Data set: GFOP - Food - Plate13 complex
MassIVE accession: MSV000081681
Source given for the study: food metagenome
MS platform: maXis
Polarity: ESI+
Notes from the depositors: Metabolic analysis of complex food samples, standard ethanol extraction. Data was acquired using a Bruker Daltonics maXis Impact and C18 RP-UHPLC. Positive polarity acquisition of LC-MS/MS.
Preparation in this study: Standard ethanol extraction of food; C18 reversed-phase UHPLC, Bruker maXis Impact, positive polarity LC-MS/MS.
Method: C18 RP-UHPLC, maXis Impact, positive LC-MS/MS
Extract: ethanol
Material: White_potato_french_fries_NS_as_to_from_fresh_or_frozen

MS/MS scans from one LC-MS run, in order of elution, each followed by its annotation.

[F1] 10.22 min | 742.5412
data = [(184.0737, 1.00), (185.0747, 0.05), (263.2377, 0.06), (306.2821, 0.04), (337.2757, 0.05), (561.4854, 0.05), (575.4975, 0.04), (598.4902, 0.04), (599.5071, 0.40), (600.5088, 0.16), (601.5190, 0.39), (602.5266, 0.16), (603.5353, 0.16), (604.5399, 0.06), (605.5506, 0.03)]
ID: Ion formula C41H77NO8P+; adduct and structure open.
Peaks:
m/z 184.0737 C5H15NO4P+
m/z 263.2377 C18H31O+
m/z 337.2757 C21H37O3+
m/z 561.4854 C36H65O4+
m/z 599.5071 C39H67O4+
m/z 601.5190 C39H69O4+
m/z 602.5266 C35H73NO4P+
m/z 603.5353 C39H71O4+

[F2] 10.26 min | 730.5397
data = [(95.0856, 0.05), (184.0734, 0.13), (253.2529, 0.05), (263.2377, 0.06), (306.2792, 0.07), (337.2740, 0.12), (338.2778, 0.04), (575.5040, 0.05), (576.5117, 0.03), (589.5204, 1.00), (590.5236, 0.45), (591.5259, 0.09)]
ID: Ion formula C40H77NO8P+; adduct and structure open.
Peaks:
m/z 95.0856 C7H11+
m/z 184.0734 C5H15NO4P+
m/z 253.2529 C17H33O+
m/z 263.2377 C18H31O+
m/z 306.2792 C20H36NO+
m/z 337.2740 C21H37O3+
m/z 575.5040 C37H67O4+
m/z 589.5204 C38H69O4+

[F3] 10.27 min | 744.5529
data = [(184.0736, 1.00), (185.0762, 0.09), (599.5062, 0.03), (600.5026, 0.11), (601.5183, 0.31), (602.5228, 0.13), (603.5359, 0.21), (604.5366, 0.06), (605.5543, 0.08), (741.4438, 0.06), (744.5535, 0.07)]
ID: Ion formula C41H79NO8P+; adduct and structure open.
Peaks:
m/z 184.0736 C5H15NO4P+
m/z 600.5026 C38H66NO4+
m/z 601.5183 C39H69O4+
m/z 603.5359 C39H71O4+
m/z 605.5543 C39H73O4+
m/z 744.5535 precursor

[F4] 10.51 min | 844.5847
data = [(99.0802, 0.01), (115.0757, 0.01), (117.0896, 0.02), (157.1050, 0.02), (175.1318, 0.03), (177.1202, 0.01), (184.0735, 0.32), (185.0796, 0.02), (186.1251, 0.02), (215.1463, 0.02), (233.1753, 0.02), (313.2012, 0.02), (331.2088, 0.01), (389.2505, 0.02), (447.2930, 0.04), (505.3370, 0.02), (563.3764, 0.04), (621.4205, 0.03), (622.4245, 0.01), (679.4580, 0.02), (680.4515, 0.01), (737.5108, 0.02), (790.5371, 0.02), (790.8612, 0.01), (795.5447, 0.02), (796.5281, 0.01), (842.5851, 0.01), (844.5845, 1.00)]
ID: Precursor ion composition C49H83NO8P+; no structure assigned.
Peaks:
m/z 99.0802 C6H11O+
m/z 115.0757 C6H11O2+
m/z 184.0735 C5H15NO4P+
m/z 233.1753 C12H25O4+
m/z 313.2012 C17H29O5+
m/z 389.2505 C27H33O2+
m/z 563.3764 C36H51O5+
m/z 737.5108 C42H74O8P+
m/z 790.5371 C45H77NO8P+ loss of C4H6
m/z 796.5281 C47H75NO7P+ loss of C2H8O
m/z 844.5845 precursor

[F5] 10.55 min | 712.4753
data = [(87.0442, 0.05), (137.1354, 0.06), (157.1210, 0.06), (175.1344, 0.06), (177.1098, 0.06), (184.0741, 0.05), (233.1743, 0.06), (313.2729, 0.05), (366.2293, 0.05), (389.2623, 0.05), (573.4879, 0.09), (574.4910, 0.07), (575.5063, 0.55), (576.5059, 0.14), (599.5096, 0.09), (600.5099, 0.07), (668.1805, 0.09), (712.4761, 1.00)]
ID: Unknown.

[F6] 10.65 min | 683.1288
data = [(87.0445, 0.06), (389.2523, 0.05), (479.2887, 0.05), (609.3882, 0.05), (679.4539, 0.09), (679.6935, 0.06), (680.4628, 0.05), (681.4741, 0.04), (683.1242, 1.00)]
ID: Unknown.

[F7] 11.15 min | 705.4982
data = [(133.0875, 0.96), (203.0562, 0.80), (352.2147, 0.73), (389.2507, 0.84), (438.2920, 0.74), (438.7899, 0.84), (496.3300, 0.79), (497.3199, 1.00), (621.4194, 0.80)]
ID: Not annotated.

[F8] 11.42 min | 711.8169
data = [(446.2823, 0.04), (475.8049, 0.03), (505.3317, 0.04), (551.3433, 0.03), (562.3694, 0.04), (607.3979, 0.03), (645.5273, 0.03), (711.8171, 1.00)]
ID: Not annotated.
